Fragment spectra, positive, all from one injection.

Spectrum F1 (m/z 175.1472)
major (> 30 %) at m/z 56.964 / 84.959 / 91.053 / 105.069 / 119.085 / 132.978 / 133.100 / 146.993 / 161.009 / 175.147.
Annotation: Ion formula C13H19+; adduct and structure open. Estimated probability 0.91. It comes off at 1093 s.
Fragment ions: m/z 91.053 C7H7+ | m/z 105.069 C8H9+ | m/z 119.085 C9H11+ | m/z 133.100 C10H13+ | m/z 175.147 C13H19+ (precursor)

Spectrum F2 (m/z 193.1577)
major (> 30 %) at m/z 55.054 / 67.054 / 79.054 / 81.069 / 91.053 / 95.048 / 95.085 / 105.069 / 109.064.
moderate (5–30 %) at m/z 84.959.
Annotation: Ion formula C13H21O+; adduct and structure open. Estimated probability 1.00. It comes off at 1094 s.
Fragment ions: m/z 55.054 C4H7+ | m/z 67.054 C5H7+ | m/z 79.054 C6H7+ | m/z 81.069 C6H9+ | m/z 91.053 C7H7+ | m/z 95.048 C6H7O+ | m/z 95.085 C7H11+ | m/z 105.069 C8H9+ | m/z 109.064 C7H9O+

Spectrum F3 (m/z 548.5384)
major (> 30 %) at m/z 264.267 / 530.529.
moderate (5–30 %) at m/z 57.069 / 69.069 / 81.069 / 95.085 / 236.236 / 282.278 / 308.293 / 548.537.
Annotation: Level 3: Cer 18:1;O2/18:0 | C36H71NO3 | [M+H-H2O]+. It comes off at 1074 s.
Fragment ions: m/z 57.069 C4H9+ | m/z 69.069 C5H9+ | m/z 81.069 C6H9+ | m/z 95.085 C7H11+ | m/z 236.236 C16H30N+ | m/z 264.267 C18H34N+ | m/z 282.278 C18H36NO+ | m/z 308.293 C20H38NO+ | m/z 548.537 C36H70NO2+ (precursor)

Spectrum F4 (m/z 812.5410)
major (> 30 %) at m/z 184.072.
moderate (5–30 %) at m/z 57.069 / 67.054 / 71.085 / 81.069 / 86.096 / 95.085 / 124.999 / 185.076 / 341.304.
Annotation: [M+H]+ of PS 38:4, C44H78NO10P. Estimated probability 0.92. It comes off at 1059 s.
Fragment ions: m/z 57.069 C4H9+ | m/z 67.054 C5H7+ | m/z 71.085 C5H11+ | m/z 81.069 C6H9+ | m/z 86.096 C5H12N+ | m/z 95.085 C7H11+ | m/z 124.999 C2H6O4P+ | m/z 184.072 C5H15NO4P+ | m/z 341.304 C24H39N+•

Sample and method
Acquired on: Orbitrap Fusion Lumos
Study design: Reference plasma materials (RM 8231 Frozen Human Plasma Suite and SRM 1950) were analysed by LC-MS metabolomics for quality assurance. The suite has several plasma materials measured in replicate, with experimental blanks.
Run type: blank
Method: C18 HSS T3, positive mode
Data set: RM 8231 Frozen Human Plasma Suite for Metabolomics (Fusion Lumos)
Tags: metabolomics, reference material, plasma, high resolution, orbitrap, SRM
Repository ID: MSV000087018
